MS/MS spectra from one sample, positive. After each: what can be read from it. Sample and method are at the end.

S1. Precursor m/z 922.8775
above 30% of base peak: 95.0854 [C7H11+]; 109.1010 [C8H13+]; 184.0728; 523.4702 [C33H63O4+]; 537.4862 [C34H65O4+]; 649.6104 [C42H81O4+]; 663.6264 [C43H83O4+]; 677.6417 [C44H85O4+]
10-30%: 97.1010 [C7H13+]; 123.1165 [C9H15+]; 239.2361 [C16H31O+]; 509.4544 [C32H61O4+]; 551.5017 [C35H67O4+]; 635.5945 [C41H79O4+]
Annotation?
Lipid: TG 55:0 (C58H112O6, [M+NH4]+). Sum composition; the individual chains are not resolved. Elutes at 4394 s.

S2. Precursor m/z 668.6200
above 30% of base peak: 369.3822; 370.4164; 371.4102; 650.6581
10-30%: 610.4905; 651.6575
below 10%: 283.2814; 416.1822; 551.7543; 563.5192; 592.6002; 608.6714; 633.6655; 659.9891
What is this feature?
Unknown. Elutes at 4335 s.

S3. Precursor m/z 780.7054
above 30% of base peak: 95.0854 [C7H11+]; 507.4393 [C32H59O4+]; 509.4544 [C32H61O4+]; 521.4548 [C33H61O4+]; 535.4698 [C34H63O4+]; 549.4852 [C35H65O4+]
10-30%: 97.1010 [C7H13+]; 109.1010 [C8H13+]; 121.1008 [C9H13+]; 123.1165 [C9H15+]; 299.2572 [C18H35O3+]; 481.4232 [C30H57O4+]; 523.4701 [C33H63O4+]; 537.4858 [C34H65O4+]
What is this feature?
Level 3: TG 45:1 | C48H90O6 | [M+NH4]+. Elutes at 4135 s.

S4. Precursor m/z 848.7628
above 30% of base peak: 549.4855 [C35H65O4+]; 575.5010 [C37H67O4+]; 577.5168 [C37H69O4+]
10-30%: 95.0854 [C7H11+]; 97.1010 [C7H13+]; 109.1009 [C8H13+]; 121.1009 [C9H13+]; 123.1166 [C9H15+]; 135.1164 [C10H15+]; 184.0727; 237.2207 [C16H29O+]; 265.2518 [C18H33O+]; 603.5326 [C39H71O4+]
below 10%: 521.4550 [C33H61O4+]
What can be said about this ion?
C53H102NO6+; most likely C53H98O6 as [M+NH4]+. No structure assigned. Elutes at 4215 s.

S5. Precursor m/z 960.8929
above 30% of base peak: 605.5479 [C39H73O4+]; 633.5790 [C41H77O4+]; 661.6104 [C43H81O4+]; 687.6262 [C45H83O4+]
10-30%: 95.0854 [C7H11+]; 97.1010 [C7H13+]; 109.1009 [C8H13+]; 111.1165 [C8H15+]; 123.1165 [C9H15+]; 293.2831 [C20H37O+]; 321.3139 [C22H41O+]; 577.5173 [C37H69O4+]; 659.5952 [C43H79O4+]; 715.6569 [C47H87O4+]
Identity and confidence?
triacylglycerol; TG 58:2; C61H114O6; [M+NH4]+. Elutes at 4374 s.

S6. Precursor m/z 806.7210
above 30% of base peak: 184.0728; 535.4702 [C34H63O4+]; 547.4708 [C35H63O4+]
10-30%: 95.0854 [C7H11+]; 97.1011 [C7H13+]; 109.1010 [C8H13+]; 121.1008 [C9H13+]; 123.1165 [C9H15+]; 135.1164 [C10H15+]; 237.2205 [C16H29O+]; 507.4398 [C32H59O4+]; 521.4554 [C33H61O4+]; 549.4855 [C35H65O4+]; 561.4857 [C36H65O4+]
Which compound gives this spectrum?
triacylglycerol; TG 47:2; C50H92O6; [M+NH4]+. Elutes at 4149 s.

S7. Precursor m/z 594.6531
above 30% of base peak: 272.2941 [C17H38NO+]; 300.3253 [C19H42NO+]; 310.3462 [C21H44N+]; 594.6534 [precursor]
10-30%: 282.3149 [C19H40N+]; 310.3101; 311.3131; 338.3771 [C23H48N+]; 352.3927 [C24H50N+]
below 10%: 296.3304 [C20H42N+]; 356.3878 [C23H50NO+]; 464.5176 [C32H66N+]; 506.5642 [C35H72N+ (loss of C5H12O)]; 576.6443 [C40H82N+ (loss of H2O)]
Identity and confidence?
Composition C40H84NO+; not identified further. Likely class: Organonitrogen compounds. Elutes at 4390 s.

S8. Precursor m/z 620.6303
above 30% of base peak: 298.3093 [C19H40NO+]; 338.3769 [C23H48N+]; 354.3716 [C23H48NO+]; 382.4028 [C25H52NO+]
10-30%: 282.3145 [C19H40N+]; 326.3404 [C21H44NO+]
below 10%: 95.0853 [C7H11+]; 97.1009; 109.1008 [C8H13+]; 123.1164; 364.3926 [C25H50N+]
Annotation?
Composition C41H82NO2+; not identified further. Elutes at 4236 s.

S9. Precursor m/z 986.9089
above 30% of base peak: 631.5639 [C41H75O4+]; 659.5954 [C43H79O4+]; 687.6260 [C45H83O4+]
10-30%: 95.0853 [C7H11+]; 97.1010 [C7H13+]; 109.1009 [C8H13+]; 111.1165 [C8H15+]; 121.1008 [C9H13+]; 123.1165 [C9H15+]; 135.1163 [C10H15+]; 293.2829 [C20H37O+]; 321.3139 [C22H41O+]; 715.6569 [C47H87O4+]
below 10%: 265.2517 [C18H33O+]
Identity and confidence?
Lipid: TG 60:3 (C63H116O6, [M+NH4]+). Elutes at 4375 s.

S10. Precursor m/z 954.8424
above 30% of base peak: 95.0854 [C7H11+]; 97.1010 [C7H13+]; 109.1010 [C8H13+]; 121.1009 [C9H13+]; 123.1165 [C9H15+]; 135.1164 [C10H15+]; 265.2519 [C18H33O+]; 577.5175 [C37H69O4+]; 605.5479 [C39H73O4+]; 653.5479 [C43H73O4+]; 655.5640 [C43H75O4+]; 681.5793 [C45H77O4+]
10-30%: 315.2676 [C22H35O+]; 627.5333 [C41H71O4+]
Identity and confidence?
Level 3: TG 58:5 | C61H108O6 | [M+NH4]+. Elutes at 4290 s.

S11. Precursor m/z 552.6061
above 30% of base peak: 356.3875 [C23H50NO+]; 552.6057 [precursor]
10-30%: 296.3303 [C20H42N+]
below 10%: 300.3250; 338.3771 [C23H48N+]; 534.5955 [C37H76N+ (loss of H2O)]
Annotation?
Composition C37H78NO+; not identified further. Elutes at 4384 s.

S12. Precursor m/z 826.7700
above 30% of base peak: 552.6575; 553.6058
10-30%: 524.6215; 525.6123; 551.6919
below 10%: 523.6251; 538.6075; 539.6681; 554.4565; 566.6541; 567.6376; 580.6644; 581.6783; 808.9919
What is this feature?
No annotation. Elutes at 4266 s.

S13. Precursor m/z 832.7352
above 30% of base peak: 95.0853 [C7H11+]; 121.1008 [C9H13+]; 184.0727; 533.4541 [C34H61O4+]; 535.4698 [C34H63O4+]; 547.4702 [C35H63O4+]; 561.4858 [C36H65O4+]; 575.5008 [C37H67O4+]
10-30%: 109.1009 [C8H13+]; 123.1165 [C9H15+]; 135.1164 [C10H15+]; 219.2101 [C16H27+]; 237.2205 [C16H29O+]; 311.2567 [C19H35O3+]
Identity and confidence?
triacylglycerol; TG 49:3; C52H94O6; [M+NH4]+. Elutes at 4167 s.

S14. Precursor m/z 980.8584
above 30% of base peak: 93.0697 [C7H9+]; 95.0854 [C7H11+]; 97.1011 [C7H13+]; 109.1010 [C8H13+]; 121.1008 [C9H13+]; 123.1165 [C9H15+]; 131.0853 [C10H11+]; 135.1164 [C10H15+]; 577.5179 [C37H69O4+]; 605.5481 [C39H73O4+]; 653.5483 [C43H73O4+]; 679.5634 [C45H75O4+]; 681.5798 [C45H77O4+]; 707.5937 [C47H79O4+]
What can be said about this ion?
triacylglycerol; TG 60:6; C63H110O6; [M+NH4]+. Elutes at 4300 s.

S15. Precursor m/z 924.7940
above 30% of base peak: 91.0540 [C7H7+]; 95.0853 [C7H11+]; 109.1009 [C8H13+]; 119.0852 [C9H11+]; 121.1007 [C9H13+]; 131.0851 [C10H11+]; 135.1163 [C10H15+]; 201.1628 [C15H21+]; 313.2734 [C19H37O3+]; 577.5161 [C37H69O4+]; 603.5319 [C39H71O4+]; 605.5475 [C39H73O4+]; 625.5170 [C41H69O4+]; 651.5326 [C43H71O4+]
What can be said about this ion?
Lipid: TG 56:6 (C59H102O6, [M+NH4]+). Sum composition; the individual chains are not resolved. Elutes at 4235 s.

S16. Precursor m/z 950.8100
above 30% of base peak: 95.0854 [C7H11+]; 109.1010 [C8H13+]; 121.1008 [C9H13+]; 135.1164 [C10H15+]; 265.2518 [C18H33O+]; 581.6403; 603.5325 [C39H71O4+]; 651.5325 [C43H71O4+]
10-30%: 93.0697 [C7H9+]; 107.0853 [C8H11+]; 119.0853 [C9H11+]; 131.0852 [C10H11+]; 580.6373 [C39H82NO+]; 627.5327 [C41H71O4+]
Best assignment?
Composition C61H108NO6+; not identified further. Elutes at 4221 s.

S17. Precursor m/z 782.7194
above 30% of base peak: 95.0854 [C7H11+]; 97.1010 [C7H13+]; 109.1010 [C8H13+]; 123.1165 [C9H15+]; 184.0727; 509.4543 [C32H61O4+]; 523.4699 [C33H63O4+]; 537.4860 [C34H65O4+]
10-30%: 111.1166 [C8H15+]; 137.1320 [C10H17+]; 211.2050 [C14H27O+]; 239.2362 [C16H31O+]; 495.4395 [C31H59O4+]
below 10%: 146.9812
Annotation?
Level 3: TG 45:0 | C48H92O6 | [M+NH4]+. Only the total of carbons and double bonds is known. Elutes at 4179 s.

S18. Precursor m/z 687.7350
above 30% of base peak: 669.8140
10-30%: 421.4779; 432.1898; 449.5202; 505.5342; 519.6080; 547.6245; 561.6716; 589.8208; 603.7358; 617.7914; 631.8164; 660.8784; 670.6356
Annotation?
Unknown. Elutes at 4297 s.

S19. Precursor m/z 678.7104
above 30% of base peak: 678.7106 [precursor]
10-30%: 660.7000 [C45H90NO+ (loss of H2O)]
below 10%: 95.0854 [C7H11+]; 109.1010 [C8H13+]; 155.1174; 323.3298 [C22H43O+]; 336.3619 [C23H46N+]; 340.3566 [C22H46NO+]; 350.3778 [C24H48N+]; 352.3915 [C24H50N+]; 354.3718 [C23H48NO+]; 356.3874 [C23H50NO+]; 366.3713 [C24H48NO+]; 368.3878 [C24H50NO+]
Best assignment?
Composition C45H92NO2+; not identified further. Elutes at 4137 s.

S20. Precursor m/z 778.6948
above 30% of base peak: 507.4398 [C32H59O4+]; 521.4554 [C33H61O4+]; 535.4705 [C34H63O4+]
10-30%: 95.0855 [C7H11+]; 109.1011 [C8H13+]; 121.1010 [C9H13+]; 123.1166 [C9H15+]; 135.1165 [C10H15+]; 237.2207 [C16H29O+]; 285.2419 [C17H33O3+]; 479.4086 [C30H55O4+]; 505.4243 [C32H57O4+]; 519.4391 [C33H59O4+]; 533.4549 [C34H61O4+]
Best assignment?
C48H92NO6+; most likely C48H88O6 as [M+NH4]+. No structure assigned. Likely class: Glycerolipids. Elutes at 4100 s.

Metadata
Source: Homo sapiens
Acquired on: LTQ Orbitrap Velos
Preparation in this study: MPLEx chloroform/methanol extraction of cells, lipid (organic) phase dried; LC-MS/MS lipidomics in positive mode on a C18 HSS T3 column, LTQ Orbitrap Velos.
Run details: treatment: icMERS-CoV infection; method: lipidomics LC-MS/MS, HSST3 column, positive mode; material: primary lung fibroblasts; time: 0 h
Title: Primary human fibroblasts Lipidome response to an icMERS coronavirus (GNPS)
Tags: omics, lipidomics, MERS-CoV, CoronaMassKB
